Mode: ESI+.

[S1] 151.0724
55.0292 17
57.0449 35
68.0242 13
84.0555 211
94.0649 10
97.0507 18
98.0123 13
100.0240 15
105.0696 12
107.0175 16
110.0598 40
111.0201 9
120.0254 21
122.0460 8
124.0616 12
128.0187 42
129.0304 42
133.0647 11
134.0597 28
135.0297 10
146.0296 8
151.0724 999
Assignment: Composition C5H7N6+; not identified further. Possibly formed in the source. Estimated probability 0.93. Eluted at 16 s.

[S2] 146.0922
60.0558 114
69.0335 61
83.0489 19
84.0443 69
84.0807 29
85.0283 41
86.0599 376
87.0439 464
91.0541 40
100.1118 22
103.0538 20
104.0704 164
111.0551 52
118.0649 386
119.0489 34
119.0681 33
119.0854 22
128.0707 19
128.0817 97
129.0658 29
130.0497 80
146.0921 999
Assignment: Peaks explained: 104.0704 C4H10NO2+, 87.0439 C4H7O2+, 86.0599 C4H8NO+. Ion C5H12N3O2+, likely [M+H]+ of C5H11N3O2; structure open. Estimated probability 0.99. Eluted at 21 s.
Possible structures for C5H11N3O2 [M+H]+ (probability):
  4-guanidinobutanoic acid, NC(N)=NCCCC(=O)O 0.17
  4-(hydrazinylmethylideneamino)butanoic acid, NN=CNCCCC(=O)O 0.14
  not listed 0.69

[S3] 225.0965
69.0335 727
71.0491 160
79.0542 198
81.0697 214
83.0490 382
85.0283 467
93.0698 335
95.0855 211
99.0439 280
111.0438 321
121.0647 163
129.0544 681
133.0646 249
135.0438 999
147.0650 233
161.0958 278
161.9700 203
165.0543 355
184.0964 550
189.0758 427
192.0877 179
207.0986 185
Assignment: Ion C8H17O7+, likely [M+H]+ of C8H16O7; structure open. Estimated probability 0.96. Eluted at 22 s.

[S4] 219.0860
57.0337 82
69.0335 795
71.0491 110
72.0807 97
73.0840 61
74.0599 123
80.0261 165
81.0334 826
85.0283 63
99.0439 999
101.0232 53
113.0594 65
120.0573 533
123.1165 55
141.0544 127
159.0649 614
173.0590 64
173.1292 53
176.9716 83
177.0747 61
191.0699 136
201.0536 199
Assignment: Fragments: 159.0649 C7H11O4+, 141.0544 C7H9O3+, 99.0439 C5H7O2+, 81.0334 C5H5O+, 71.0491 C4H7O+, 69.0335 C4H5O+. Ion C9H15O6+, likely [M+H]+ of C9H14O6; structure open. Estimated probability 0.95. Eluted at 28 s.

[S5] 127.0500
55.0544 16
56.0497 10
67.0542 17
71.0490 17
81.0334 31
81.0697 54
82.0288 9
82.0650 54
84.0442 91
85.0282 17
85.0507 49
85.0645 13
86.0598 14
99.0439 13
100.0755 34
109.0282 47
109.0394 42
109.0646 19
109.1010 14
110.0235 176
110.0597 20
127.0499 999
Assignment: Fragment formulas: 110.0235 C5H4NO2+, 109.0394 C5H5N2O+, 84.0442 C4H6NO+, 71.0490 C4H7O+. Ion C5H7N2O2+, likely [M+H]+ of C5H6N2O2; structure open. Estimated probability 0.92. Eluted at 31 s.
Possible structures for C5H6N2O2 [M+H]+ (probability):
  Thymine, Cc1cnc(O)nc1O 0.40
  6-methyl-1H-pyrimidine-2,4-dione, Cc1cc(=O)[nH]c(=O)[nH]1 0.06
  not listed 0.54

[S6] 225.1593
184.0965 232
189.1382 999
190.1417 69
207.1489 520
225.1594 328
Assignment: Fragments: 207.1489 C12H19N2O+, 189.1382 C12H17N2+. Composition C12H21N2O2+; not identified further. Estimated probability 0.97. Eluted at 216 s.

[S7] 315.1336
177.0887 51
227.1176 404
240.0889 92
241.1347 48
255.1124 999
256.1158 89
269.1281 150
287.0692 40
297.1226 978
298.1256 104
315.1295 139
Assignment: Ion C17H19N2O4+, likely [M+H]+ of C17H18N2O4; structure open. Estimated probability 0.95. Eluted at 255 s.

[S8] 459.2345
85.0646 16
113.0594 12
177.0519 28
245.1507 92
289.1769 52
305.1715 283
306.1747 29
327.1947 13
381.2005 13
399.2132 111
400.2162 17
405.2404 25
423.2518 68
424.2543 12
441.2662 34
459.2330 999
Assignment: Ion C24H36NaO7+, likely [M+Na]+ of C24H36O7; structure open. Estimated probability 0.99. Eluted at 264 s.

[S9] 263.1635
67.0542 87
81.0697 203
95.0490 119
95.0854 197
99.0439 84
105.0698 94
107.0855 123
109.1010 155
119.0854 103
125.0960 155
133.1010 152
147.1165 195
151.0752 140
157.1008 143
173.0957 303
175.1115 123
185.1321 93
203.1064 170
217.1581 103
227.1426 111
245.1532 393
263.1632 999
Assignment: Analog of parthenolide (C=C1C(=O)OC2C1CCC(C)=CCCC1(C)OC21); mass difference +14.0157, +CH2. So [M+H]+ of C16H22O3. The link is tentative. Eluted at 266 s.

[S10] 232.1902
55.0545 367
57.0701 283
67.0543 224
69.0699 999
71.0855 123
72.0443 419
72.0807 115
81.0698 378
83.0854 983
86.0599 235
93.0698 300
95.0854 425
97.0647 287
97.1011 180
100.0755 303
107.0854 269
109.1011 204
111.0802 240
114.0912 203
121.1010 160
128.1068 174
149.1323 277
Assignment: Assigned ions: 95.0854 C7H11+, 83.0854 C6H11+, 69.0699 C5H9+. Composition C12H26NO3+; not identified further. Estimated probability 0.91. Eluted at 275 s.

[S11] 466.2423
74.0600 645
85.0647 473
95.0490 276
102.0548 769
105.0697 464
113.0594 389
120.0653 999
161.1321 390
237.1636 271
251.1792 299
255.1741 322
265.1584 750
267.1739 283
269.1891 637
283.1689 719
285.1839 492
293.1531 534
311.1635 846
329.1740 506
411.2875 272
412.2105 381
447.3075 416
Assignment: Ion C24H36NO8+, likely [M+H]+ of C24H35NO8; structure open. Estimated probability 0.90. Eluted at 292 s.

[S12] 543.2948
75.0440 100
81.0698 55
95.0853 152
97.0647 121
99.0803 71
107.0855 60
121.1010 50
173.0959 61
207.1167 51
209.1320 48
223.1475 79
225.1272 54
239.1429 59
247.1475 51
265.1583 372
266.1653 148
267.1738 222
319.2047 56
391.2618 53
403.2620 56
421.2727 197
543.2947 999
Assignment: Level 4: C31H43O8+. Eluted at 296 s.

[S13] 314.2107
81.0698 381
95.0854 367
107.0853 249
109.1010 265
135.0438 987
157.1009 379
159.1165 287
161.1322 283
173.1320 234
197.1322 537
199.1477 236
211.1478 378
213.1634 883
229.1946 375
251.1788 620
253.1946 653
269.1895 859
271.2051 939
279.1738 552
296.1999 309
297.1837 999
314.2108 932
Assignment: Composition C20H28NO2+; not identified further. Estimated probability 0.97. Eluted at 317 s.

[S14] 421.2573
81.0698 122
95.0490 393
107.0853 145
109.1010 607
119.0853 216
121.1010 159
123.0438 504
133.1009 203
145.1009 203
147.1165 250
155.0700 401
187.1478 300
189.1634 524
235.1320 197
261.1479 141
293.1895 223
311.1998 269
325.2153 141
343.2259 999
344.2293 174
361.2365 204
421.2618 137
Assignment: Tentative composition C24H37O6+. Estimated probability 0.77. Eluted at 323 s.

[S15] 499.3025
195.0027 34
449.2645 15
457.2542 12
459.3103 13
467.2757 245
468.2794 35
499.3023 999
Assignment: Ion C28H44NaO6+, likely [M+Na]+ of C28H44O6; structure open. Estimated probability 0.97. Eluted at 353 s.

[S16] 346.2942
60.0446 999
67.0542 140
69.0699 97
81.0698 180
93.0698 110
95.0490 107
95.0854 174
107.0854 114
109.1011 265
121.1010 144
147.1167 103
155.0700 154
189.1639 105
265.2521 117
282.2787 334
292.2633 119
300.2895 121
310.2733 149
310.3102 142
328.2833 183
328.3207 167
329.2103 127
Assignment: Peaks explained: 328.2833 C19H38NO3+, 282.2787 C18H36NO+, 109.1011 C8H13+, 60.0446 C2H6NO+. Ion C19H40NO4+, likely [M+H]+ of C19H39NO4; structure open. Estimated probability 0.96. Eluted at 394 s.
Possible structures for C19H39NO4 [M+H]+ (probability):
  N-[(2S,3S,4R)-1,3,4-trihydroxyoctadecan-2-yl]formamide, CCCCCCCCCCCCCCC(O)C(O)C(CO)NC=O 0.11
  not listed 0.89

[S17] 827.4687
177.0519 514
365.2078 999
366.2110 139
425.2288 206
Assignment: Composition C48H68NaO10+; not identified further. Estimated probability 0.95. Eluted at 398 s.

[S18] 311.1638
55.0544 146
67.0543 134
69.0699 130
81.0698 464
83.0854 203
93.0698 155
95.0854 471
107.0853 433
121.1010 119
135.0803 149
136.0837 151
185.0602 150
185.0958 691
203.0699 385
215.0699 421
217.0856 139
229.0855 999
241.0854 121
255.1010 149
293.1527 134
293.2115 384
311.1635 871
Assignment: Composition C20H23O3+; not identified further. Estimated probability 1.00. Eluted at 405 s.

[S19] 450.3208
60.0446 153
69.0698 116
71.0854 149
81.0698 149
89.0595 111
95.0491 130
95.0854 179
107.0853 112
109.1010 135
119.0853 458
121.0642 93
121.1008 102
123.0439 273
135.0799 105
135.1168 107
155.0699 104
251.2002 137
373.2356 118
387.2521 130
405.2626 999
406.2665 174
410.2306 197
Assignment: Ion C26H44NO5+, likely [M+NH4]+ of C26H40O5; structure open. Estimated probability 0.92. Eluted at 415 s.

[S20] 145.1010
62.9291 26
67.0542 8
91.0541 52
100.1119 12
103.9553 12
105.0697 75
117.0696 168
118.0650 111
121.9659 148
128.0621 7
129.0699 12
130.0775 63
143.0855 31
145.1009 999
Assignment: Peaks explained: 129.0699 C10H9+, 117.0696 C9H9+, 105.0697 C8H9+, 91.0541 C7H7+, 67.0542 C5H7+. Composition C11H13+; not identified further. Estimated probability 1.00. Eluted at 439 s.

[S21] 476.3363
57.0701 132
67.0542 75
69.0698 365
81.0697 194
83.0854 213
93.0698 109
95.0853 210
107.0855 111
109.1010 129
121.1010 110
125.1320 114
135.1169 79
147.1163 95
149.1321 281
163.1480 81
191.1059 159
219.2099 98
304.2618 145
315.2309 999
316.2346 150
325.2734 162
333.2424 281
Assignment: Tentative composition C28H46NO5+. Estimated probability 0.65. Eluted at 480 s.

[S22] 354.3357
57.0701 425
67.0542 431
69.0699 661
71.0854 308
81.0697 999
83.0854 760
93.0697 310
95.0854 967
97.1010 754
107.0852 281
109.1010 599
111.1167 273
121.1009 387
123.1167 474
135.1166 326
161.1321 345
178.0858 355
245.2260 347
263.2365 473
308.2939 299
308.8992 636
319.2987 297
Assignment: Main product ions: 109.1010 C8H13+, 97.1010 C7H13+, 95.0854 C7H11+, 83.0854 C6H11+, 81.0697 C6H9+, 69.0699 C5H9+. Composition C22H44NO2+; not identified further. Estimated probability 1.00. Eluted at 490 s.

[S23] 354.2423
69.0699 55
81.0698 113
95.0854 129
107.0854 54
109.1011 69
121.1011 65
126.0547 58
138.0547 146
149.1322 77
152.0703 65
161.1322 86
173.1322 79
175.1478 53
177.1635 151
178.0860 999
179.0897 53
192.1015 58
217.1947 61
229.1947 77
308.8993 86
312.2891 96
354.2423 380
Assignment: Composition C23H32NO2+; not identified further. Estimated probability 0.93. Eluted at 509 s.

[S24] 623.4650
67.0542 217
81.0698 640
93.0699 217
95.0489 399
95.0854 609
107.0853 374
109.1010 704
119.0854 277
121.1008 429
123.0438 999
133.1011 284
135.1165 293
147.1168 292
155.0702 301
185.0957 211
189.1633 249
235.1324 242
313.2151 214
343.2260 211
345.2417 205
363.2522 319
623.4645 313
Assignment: Formula only (level 4): C40H62O5, [M+H]+. Eluted at 613 s.

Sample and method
Organism: Alternaria
Acquired on: Q Exactive
Study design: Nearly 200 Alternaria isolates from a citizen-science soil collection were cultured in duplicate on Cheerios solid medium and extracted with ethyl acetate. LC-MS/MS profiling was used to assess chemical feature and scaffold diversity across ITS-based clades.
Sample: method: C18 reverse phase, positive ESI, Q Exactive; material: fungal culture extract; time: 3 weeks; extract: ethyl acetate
Dataset: Chemical and Genetic Fungal Diversity
MassIVE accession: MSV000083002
